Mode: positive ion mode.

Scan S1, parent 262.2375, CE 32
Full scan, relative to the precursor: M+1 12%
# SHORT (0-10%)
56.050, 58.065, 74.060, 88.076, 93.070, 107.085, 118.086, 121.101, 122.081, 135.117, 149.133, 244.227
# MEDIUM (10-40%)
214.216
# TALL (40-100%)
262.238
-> Ion formula C14H32NO3+; adduct and structure open. Estimated probability 0.98. Retention 655 s.
Annotated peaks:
56.050 = C3H6N+
58.065 = C3H8N+
74.060 = C3H8NO+
88.076 = C4H10NO+
93.070 = C7H9+
107.085 = C8H11+
118.086 = C5H12NO2+
121.101 = C9H13+
122.081 = C4H12NO3+
135.117 = C10H15+
149.133 = C11H17+
214.216 = C13H28NO+ (loss of CH4O2)
244.227 = C14H30NO2+ (loss of H2O)
262.238 = precursor

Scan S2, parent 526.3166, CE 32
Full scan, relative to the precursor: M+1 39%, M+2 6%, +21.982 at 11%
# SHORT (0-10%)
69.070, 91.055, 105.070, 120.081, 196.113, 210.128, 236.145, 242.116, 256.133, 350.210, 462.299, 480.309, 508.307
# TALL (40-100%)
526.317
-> Tentative composition C31H44NO6+. Estimated probability 0.81. Retention 665 s.
Annotated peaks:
69.070 = C5H9+
91.055 = C7H7+
105.070 = C8H9+
120.081 = C8H10N+
196.113 = C14H14N+
210.128 = C15H16N+
256.133 = C16H18NO2+
350.210 = C20H30O5+•
462.299 = C27H42O6+•
480.309 = C30H42NO4+ (loss of CH2O2)
508.307 = C31H42NO5+ (loss of H2O)
526.317 = precursor

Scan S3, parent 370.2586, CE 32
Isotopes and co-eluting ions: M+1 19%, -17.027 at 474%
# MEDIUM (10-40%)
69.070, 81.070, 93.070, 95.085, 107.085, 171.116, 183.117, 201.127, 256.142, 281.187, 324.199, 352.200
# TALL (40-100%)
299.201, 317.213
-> Ion formula C20H36NO5+; adduct and structure open. Estimated probability 0.92. Retention 650 s.
Annotated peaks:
69.070 = C5H9+
81.070 = C6H9+
93.070 = C7H9+
95.085 = C7H11+
107.085 = C8H11+
183.117 = C14H15+
201.127 = C14H17O+
299.201 = C20H27O2+ (loss of H9NO3)

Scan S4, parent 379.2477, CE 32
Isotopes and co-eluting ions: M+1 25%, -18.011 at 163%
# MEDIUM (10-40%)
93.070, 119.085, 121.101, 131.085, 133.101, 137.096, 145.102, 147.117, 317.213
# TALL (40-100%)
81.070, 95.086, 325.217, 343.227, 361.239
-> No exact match. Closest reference: Ciprostene, CCCCCC(O)C=CC1C(O)CC2(C)CC(=CCCCC(=O)O)CC12 ([M+H]+ 365.2686), shifted by +13.9793 (+O -H2). Formula C22H34O5, [M+H]+. Treat the relationship as a lead only. Retention 656 s.
Annotated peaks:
81.070 = C6H9+
93.070 = C7H9+
95.086 = C7H11+
119.085 = C9H11+
121.101 = C9H13+
131.085 = C10H11+
133.101 = C10H13+
145.102 = C11H13+
147.117 = C11H15+
325.217 = C22H29O2+ (loss of 3 H2O)
343.227 = C22H31O3+ (loss of 2 H2O)
361.239 = C22H33O4+ (loss of H2O)

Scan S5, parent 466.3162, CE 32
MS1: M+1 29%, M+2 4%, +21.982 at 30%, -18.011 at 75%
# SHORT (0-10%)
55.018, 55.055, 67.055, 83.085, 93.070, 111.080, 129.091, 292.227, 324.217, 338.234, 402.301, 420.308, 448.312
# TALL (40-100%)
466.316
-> Ion formula C26H44NO6+; adduct and structure open. Estimated probability 0.96. Retention 651 s.
Annotated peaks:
55.018 = C3H3O+
55.055 = C4H7+
67.055 = C5H7+
83.085 = C6H11+
93.070 = C7H9+
111.080 = C7H11O+
129.091 = C7H13O2+
292.227 = C18H30NO2+
324.217 = C18H30NO4+
338.234 = C19H32NO4+
402.301 = C25H40NO3+ (loss of CH2O2 + H2O)
466.316 = precursor

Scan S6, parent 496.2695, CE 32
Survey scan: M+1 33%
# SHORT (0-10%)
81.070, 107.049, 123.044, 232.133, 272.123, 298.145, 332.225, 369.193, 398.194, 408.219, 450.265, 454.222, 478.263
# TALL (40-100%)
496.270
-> Tentative composition C29H38NO6+. Estimated probability 0.81. Retention 642 s.
Annotated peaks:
81.070 = C6H9+
107.049 = C7H7O+
123.044 = C7H7O2+
232.133 = C14H18NO2+
298.145 = C18H20NO3+
369.193 = C22H27NO4+•
408.219 = C25H30NO4+ (loss of C4H8O2)
450.265 = C28H36NO4+ (loss of CH2O2)
454.222 = C26H32NO6+ (loss of C3H6)
496.270 = precursor

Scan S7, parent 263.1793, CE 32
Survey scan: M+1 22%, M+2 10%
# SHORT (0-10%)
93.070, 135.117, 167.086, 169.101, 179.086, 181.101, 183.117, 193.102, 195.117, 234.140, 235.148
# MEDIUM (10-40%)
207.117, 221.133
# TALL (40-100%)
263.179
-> Tentative composition C20H23+. Estimated probability 0.80. Retention 650 s.
Annotated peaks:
93.070 = C7H9+
135.117 = C10H15+
167.086 = C13H11+ (loss of C7H12)
169.101 = C13H13+ (loss of C7H10)
179.086 = C14H11+ (loss of C6H12)
181.101 = C14H13+ (loss of C6H10)
183.117 = C14H15+ (loss of C6H8)
193.102 = C15H13+ (loss of C5H10)
195.117 = C15H15+ (loss of C5H8)
207.117 = C16H15+ (loss of C4H8)
221.133 = C17H17+ (loss of C3H6)
234.140 = C18H18+•
235.148 = C18H19+ (loss of C2H4)
263.179 = precursor

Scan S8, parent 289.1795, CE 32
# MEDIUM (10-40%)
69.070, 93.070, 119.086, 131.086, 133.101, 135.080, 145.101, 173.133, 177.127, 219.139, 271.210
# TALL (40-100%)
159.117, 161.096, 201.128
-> Ion formula C18H25O3+; adduct and structure open. Estimated probability 0.99. Retention 640 s.
Annotated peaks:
69.070 = C5H9+
93.070 = C7H9+
119.086 = C9H11+
131.086 = C10H11+
133.101 = C10H13+
135.080 = C9H11O+
145.101 = C11H13+
159.117 = C12H15+
161.096 = C11H13O+
173.133 = C13H17+
177.127 = C12H17O+
201.128 = C14H17O+ (loss of C4H8O2)
219.139 = C14H19O2+ (loss of C4H6O)

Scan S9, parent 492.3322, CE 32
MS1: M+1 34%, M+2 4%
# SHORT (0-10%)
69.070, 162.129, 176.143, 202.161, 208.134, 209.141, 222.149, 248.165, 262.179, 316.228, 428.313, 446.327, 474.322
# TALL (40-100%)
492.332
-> Ion formula C28H46NO6+; adduct and structure open. Estimated probability 0.99. Retention 654 s.
Annotated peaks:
69.070 = C5H9+
162.129 = C11H16N+
176.143 = C12H18N+
208.134 = C12H18NO2+
209.141 = C12H19NO2+•
222.149 = C13H20NO2+
248.165 = C15H22NO2+
262.179 = C16H24NO2+
316.228 = C20H30NO2+
446.327 = C27H44NO4+ (loss of CH2O2)
474.322 = C28H44NO5+ (loss of H2O)
492.332 = precursor

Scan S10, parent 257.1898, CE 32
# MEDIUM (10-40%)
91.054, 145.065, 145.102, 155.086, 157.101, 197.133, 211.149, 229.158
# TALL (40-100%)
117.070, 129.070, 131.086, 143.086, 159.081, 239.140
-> Ion formula C18H25O+; adduct and structure open. Estimated probability 0.94. Retention 647 s.
Annotated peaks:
91.054 = C7H7+
117.070 = C9H9+
129.070 = C10H9+
131.086 = C10H11+
143.086 = C11H11+
145.065 = C10H9O+
145.102 = C11H13+
155.086 = C12H11+
157.101 = C12H13+
159.081 = C11H11O+ (loss of C7H14)
197.133 = C15H17+ (loss of C3H8O)
211.149 = C16H19+ (loss of C2H6O)
229.158 = C16H21O+ (loss of C2H4)

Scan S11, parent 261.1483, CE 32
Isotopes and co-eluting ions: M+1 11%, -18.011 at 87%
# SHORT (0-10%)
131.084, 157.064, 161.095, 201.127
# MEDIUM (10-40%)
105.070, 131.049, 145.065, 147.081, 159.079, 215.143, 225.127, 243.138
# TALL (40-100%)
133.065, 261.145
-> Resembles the [M+H]+ spectrum of Kahweol (CC12C=Cc3occc3C1CCC13CC(CCC12)C(O)(CO)C3, m/z 315.1955); the precursor differs by -C4H6. Ion C16H21O3+, neutral C16H20O3. The scaffold is a hypothesis. Retention 649 s.
Annotated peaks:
105.070 = C8H9+
131.049 = C9H7O+
133.065 = C9H9O+
145.065 = C10H9O+
147.081 = C10H11O+
225.127 = C16H17O+ (loss of 2 H2O)
243.138 = C16H19O2+ (loss of H2O)

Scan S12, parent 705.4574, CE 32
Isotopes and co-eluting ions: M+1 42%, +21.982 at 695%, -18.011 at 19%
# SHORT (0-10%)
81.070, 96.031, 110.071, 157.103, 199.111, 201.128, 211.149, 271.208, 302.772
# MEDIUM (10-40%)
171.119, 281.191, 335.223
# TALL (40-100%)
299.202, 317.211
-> Ion formula C40H65O10+; adduct and structure open. Estimated probability 0.95. Retention 650 s.
Annotated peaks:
81.070 = C6H9+
199.111 = C14H15O+
201.128 = C14H17O+
281.191 = C20H25O+
299.202 = C20H27O2+
317.211 = C20H29O3+
335.223 = C20H31O4+

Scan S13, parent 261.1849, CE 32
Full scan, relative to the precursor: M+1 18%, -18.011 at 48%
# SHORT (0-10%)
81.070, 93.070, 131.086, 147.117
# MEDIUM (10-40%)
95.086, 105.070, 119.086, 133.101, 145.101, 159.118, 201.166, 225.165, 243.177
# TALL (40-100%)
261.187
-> Ion formula C17H25O2+; adduct and structure open. Estimated probability 0.99. Retention 654 s.
Annotated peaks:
81.070 = C6H9+
93.070 = C7H9+
95.086 = C7H11+
105.070 = C8H9+
119.086 = C9H11+
131.086 = C10H11+
133.101 = C10H13+
145.101 = C11H13+
147.117 = C11H15+
225.165 = C17H21+ (loss of 2 H2O)
261.187 = precursor

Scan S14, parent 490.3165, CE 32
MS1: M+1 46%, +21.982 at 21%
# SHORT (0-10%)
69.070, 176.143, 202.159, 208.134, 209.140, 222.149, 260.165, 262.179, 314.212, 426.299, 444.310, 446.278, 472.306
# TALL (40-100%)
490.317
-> Ion formula C28H44NO6+; adduct and structure open. Estimated probability 0.95. Retention 644 s.
Annotated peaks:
69.070 = C5H9+
176.143 = C12H18N+
202.159 = C14H20N+
208.134 = C12H18NO2+
222.149 = C13H20NO2+
260.165 = C16H22NO2+
314.212 = C20H28NO2+
426.299 = C27H40NO3+ (loss of CH2O2 + H2O)
444.310 = C27H42NO4+ (loss of CH2O2)
472.306 = C28H42NO5+ (loss of H2O)
490.317 = precursor

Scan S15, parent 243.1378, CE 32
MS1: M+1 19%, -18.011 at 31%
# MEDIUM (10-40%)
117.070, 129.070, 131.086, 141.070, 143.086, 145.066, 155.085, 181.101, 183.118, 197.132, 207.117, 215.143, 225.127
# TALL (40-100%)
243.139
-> Ion formula C16H19O2+; adduct and structure open. Estimated probability 0.99. Retention 649 s.
Annotated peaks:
117.070 = C9H9+
129.070 = C10H9+
131.086 = C10H11+
141.070 = C11H9+
143.086 = C11H11+
145.066 = C10H9O+ (loss of C6H10O)
155.085 = C12H11+ (loss of C4H8O2)
181.101 = C14H13+ (loss of C2H6O2)
183.118 = C14H15+ (loss of C2H4O2)
197.132 = C15H17+ (loss of CH2O2)
207.117 = C16H15+ (loss of 2 H2O)
215.143 = C15H19O+ (loss of CO)
243.139 = precursor

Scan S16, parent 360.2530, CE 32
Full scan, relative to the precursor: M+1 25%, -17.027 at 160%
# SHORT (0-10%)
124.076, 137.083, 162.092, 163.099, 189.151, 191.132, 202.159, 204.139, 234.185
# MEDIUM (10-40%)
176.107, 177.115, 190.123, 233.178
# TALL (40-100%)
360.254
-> Ion formula C22H34NO3+; adduct and structure open. Estimated probability 0.90. Retention 661 s.
Annotated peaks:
124.076 = C7H10NO+
162.092 = C10H12NO+
163.099 = C10H13NO+•
176.107 = C11H14NO+
190.123 = C12H16NO+
202.159 = C14H20N+
204.139 = C13H18NO+
233.178 = C15H23NO+•
234.185 = C15H24NO+
360.254 = precursor

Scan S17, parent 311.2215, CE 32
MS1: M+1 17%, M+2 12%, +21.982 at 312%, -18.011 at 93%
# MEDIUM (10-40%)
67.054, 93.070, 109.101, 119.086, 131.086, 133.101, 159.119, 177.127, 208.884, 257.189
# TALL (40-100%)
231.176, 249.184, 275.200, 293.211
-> Ion formula C18H31O4+; adduct and structure open. Estimated probability 1.00. Retention 657 s.
Annotated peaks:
67.054 = C5H7+
93.070 = C7H9+
109.101 = C8H13+
119.086 = C9H11+
131.086 = C10H11+
133.101 = C10H13+
177.127 = C12H17O+
275.200 = C18H27O2+ (loss of 2 H2O)
293.211 = C18H29O3+ (loss of H2O)
Possible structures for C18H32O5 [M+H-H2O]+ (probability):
13-F1t-PhytoP, CCCCCC(O)C=CC1C(O)CC(O)C1CCCCC(=O)O (0.22)
CCCCCC(O)C=CC1OC(O)CCC1CCCCC(=O)O (in silico) (0.03)
something else (0.75)

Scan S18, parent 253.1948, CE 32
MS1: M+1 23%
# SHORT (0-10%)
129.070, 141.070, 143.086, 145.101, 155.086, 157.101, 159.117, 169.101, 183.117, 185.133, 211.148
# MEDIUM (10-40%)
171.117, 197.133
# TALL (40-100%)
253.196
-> Ion formula C19H25+; adduct and structure open. Estimated probability 1.00. Retention 649 s.
Annotated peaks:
129.070 = C10H9+
141.070 = C11H9+
143.086 = C11H11+
145.101 = C11H13+
155.086 = C12H11+ (loss of C7H14)
157.101 = C12H13+ (loss of C7H12)
159.117 = C12H15+ (loss of C7H10)
169.101 = C13H13+ (loss of C6H12)
171.117 = C13H15+ (loss of C6H10)
183.117 = C14H15+ (loss of C5H10)
185.133 = C14H17+ (loss of C5H8)
197.133 = C15H17+ (loss of C4H8)
211.148 = C16H19+ (loss of C3H6)
253.196 = precursor

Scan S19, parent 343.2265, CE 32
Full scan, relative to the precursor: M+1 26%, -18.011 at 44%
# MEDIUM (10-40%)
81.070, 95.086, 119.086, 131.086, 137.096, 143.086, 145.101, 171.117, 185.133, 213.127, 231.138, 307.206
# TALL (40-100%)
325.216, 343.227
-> Ion formula C22H31O3+; adduct and structure open. Estimated probability 1.00. Retention 656 s.
Annotated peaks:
81.070 = C6H9+
95.086 = C7H11+
119.086 = C9H11+
131.086 = C10H11+
137.096 = C9H13O+
143.086 = C11H11+
145.101 = C11H13+
171.117 = C13H15+
185.133 = C14H17+
213.127 = C15H17O+
231.138 = C15H19O2+
307.206 = C22H27O+ (loss of 2 H2O)
325.216 = C22H29O2+ (loss of H2O)
343.227 = precursor

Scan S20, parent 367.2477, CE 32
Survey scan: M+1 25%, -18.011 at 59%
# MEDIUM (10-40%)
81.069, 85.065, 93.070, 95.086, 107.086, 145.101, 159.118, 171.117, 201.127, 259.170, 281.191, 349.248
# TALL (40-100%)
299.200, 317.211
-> Ion formula C21H35O5+; adduct and structure open. Estimated probability 1.00. Retention 660 s.
Annotated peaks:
81.069 = C6H9+
85.065 = C5H9O+
93.070 = C7H9+
95.086 = C7H11+
107.086 = C8H11+
145.101 = C11H13+
159.118 = C12H15+
171.117 = C13H15+
201.127 = C14H17O+
281.191 = C20H25O+ (loss of CH10O4)
299.200 = C20H27O2+ (loss of CH8O3)
317.211 = C20H29O3+ (loss of CH6O2)

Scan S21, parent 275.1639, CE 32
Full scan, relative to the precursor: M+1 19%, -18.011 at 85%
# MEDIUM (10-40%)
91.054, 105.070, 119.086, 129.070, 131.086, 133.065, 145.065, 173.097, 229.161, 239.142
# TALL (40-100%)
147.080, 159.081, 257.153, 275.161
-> No confident match or formula. Retention 651 s.

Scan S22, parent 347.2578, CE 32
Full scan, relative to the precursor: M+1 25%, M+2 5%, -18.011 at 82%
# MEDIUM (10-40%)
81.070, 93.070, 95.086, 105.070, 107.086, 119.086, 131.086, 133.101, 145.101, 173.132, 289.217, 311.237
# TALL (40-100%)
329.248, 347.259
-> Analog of pregnenolone (CC(=O)C1CCC2C3CC=C4CC(O)CCC4(C)C3CCC12C); mass difference +30.0106, +CH2O. Formula C22H34O3, [M+H]+. The formula is firmer than the structure. Retention 648 s.
Annotated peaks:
81.070 = C6H9+
93.070 = C7H9+
95.086 = C7H11+
105.070 = C8H9+
107.086 = C8H11+
119.086 = C9H11+
131.086 = C10H11+
133.101 = C10H13+
145.101 = C11H13+
173.132 = C13H17+
311.237 = C22H31O+ (loss of 2 H2O)
329.248 = C22H33O2+ (loss of H2O)
347.259 = precursor

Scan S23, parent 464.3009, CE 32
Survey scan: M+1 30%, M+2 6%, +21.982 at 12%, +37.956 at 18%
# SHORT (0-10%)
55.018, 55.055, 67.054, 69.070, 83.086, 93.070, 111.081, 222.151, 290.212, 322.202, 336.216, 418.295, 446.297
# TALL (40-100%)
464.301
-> Ion formula C26H42NO6+; adduct and structure open. Estimated probability 0.97. Retention 657 s.
Annotated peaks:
55.018 = C3H3O+
55.055 = C4H7+
67.054 = C5H7+
69.070 = C5H9+
83.086 = C6H11+
93.070 = C7H9+
111.081 = C7H11O+
290.212 = C18H28NO2+
322.202 = C18H28NO4+
336.216 = C19H30NO4+
418.295 = C25H40NO4+ (loss of CH2O2)
464.301 = precursor

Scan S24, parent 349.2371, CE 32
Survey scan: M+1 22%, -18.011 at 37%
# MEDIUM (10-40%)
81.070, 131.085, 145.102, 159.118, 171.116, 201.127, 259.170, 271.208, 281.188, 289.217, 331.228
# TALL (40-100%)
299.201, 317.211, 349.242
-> Unassigned. Retention 647 s.

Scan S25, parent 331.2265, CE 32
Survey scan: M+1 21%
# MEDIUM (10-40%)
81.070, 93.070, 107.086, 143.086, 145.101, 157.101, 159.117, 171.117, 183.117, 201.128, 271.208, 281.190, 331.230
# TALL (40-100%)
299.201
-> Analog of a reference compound (CCCCC=CC=CC1=C(C=CCCCCC(=O)O)CCC1=O); mass difference +14.0157, +CH2. Likely C21H30O3, observed as [M+H]+. The formula is firmer than the structure. Co-elutes with S24, which gives this ion as a fragment: possibly formed in the source. Retention 647 s.
Annotated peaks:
81.070 = C6H9+
93.070 = C7H9+
107.086 = C8H11+
143.086 = C11H11+
145.101 = C11H13+
157.101 = C12H13+
159.117 = C12H15+
171.117 = C13H15+
183.117 = C14H15+
201.128 = C14H17O+
281.190 = C20H25O+ (loss of CH6O2)
299.201 = C20H27O2+ (loss of CH4O)
331.230 = precursor

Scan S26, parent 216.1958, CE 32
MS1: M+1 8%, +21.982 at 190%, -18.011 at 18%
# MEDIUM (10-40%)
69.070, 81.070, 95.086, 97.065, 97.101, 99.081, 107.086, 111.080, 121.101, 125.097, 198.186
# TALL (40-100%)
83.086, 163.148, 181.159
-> Ion formula C12H26NO2+; adduct and structure open. Likely class: Fatty Acyls. Estimated probability 1.00. Retention 666 s.
Annotated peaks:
69.070 = C5H9+
81.070 = C6H9+
83.086 = C6H11+
95.086 = C7H11+
97.065 = C6H9O+
97.101 = C7H13+
99.081 = C6H11O+
107.086 = C8H11+
111.080 = C7H11O+
121.101 = C9H13+ (loss of C3H13NO2)
163.148 = C12H19+ (loss of 2 H2O + NH3)
181.159 = C12H21O+ (loss of H2O + NH3)
198.186 = C12H24NO+ (loss of H2O)

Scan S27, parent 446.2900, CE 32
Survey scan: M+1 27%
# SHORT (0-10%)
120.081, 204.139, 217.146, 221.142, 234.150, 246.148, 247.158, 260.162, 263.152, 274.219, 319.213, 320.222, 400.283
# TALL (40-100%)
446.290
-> Ion formula C26H40NO5+; adduct and structure open. Estimated probability 0.91. Retention 653 s.
Annotated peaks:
120.081 = C8H10N+
204.139 = C13H18NO+
217.146 = C14H19NO+•
221.142 = C13H19NO2+•
234.150 = C14H20NO2+
246.148 = C15H20NO2+
247.158 = C15H21NO2+•
263.152 = C15H21NO3+•
320.222 = C19H30NO3+
446.290 = precursor

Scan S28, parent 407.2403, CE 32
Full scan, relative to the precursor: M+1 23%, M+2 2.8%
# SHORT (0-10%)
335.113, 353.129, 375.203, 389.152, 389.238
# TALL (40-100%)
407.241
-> No confident match or formula. Retention 668 s.

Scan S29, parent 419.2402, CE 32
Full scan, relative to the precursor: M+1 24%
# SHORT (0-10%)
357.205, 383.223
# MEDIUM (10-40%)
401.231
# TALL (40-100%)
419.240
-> Likely formula C22H36O6 ([M+Na]+, ion C22H36NaO6+). Likely class: Fatty Acyls. Estimated probability 0.97. Retention 642 s.
Annotated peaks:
357.205 = C20H30NaO4+ (loss of C2H6O2)
401.231 = C22H34NaO5+ (loss of H2O)
419.240 = precursor
Possible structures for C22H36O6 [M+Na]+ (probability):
CCCCCC1(C=CC2C(O)CC(O)C2CC=CCCCC(=O)O)OCCO1 (0.11)
CC(O)CCC(C)(C)C(O)C=CC1C(O)CC(=O)C1CC=CCCCC(=O)O (0.06)
16,16-dimethyl-6-keto Prostaglandin E1, CCCCC(C)(C)C(O)C=CC1C(O)CC(=O)C1CC(=O)CCCCC(=O)O (0.05)
CCCCCC(O)C=CC1C(O)CC(=O)C1CC=CCCCC(=O)OCCO (in silico) (0.03)
something else (0.75)

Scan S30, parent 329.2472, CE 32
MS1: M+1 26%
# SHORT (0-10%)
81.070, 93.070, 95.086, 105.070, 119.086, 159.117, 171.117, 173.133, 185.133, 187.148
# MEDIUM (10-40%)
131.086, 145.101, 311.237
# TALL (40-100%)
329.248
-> Ion formula C22H33O2+; adduct and structure open. Estimated probability 1.00. Retention 648 s.
Annotated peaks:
81.070 = C6H9+
93.070 = C7H9+
95.086 = C7H11+
105.070 = C8H9+
119.086 = C9H11+
131.086 = C10H11+
145.101 = C11H13+
159.117 = C12H15+
171.117 = C13H15+
173.133 = C13H17+
185.133 = C14H17+
187.148 = C14H19+
311.237 = C22H31O+ (loss of H2O)
329.248 = precursor

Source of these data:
Sample origin: Homo sapiens
MS platform: Thermo Q Exactive HF-X Orbitrap
Birth outcome: Not-live birth
Material: seminal plasma
Clinical group: low semen quality
Sample metadata: seminal quality: LSQ
Dataset: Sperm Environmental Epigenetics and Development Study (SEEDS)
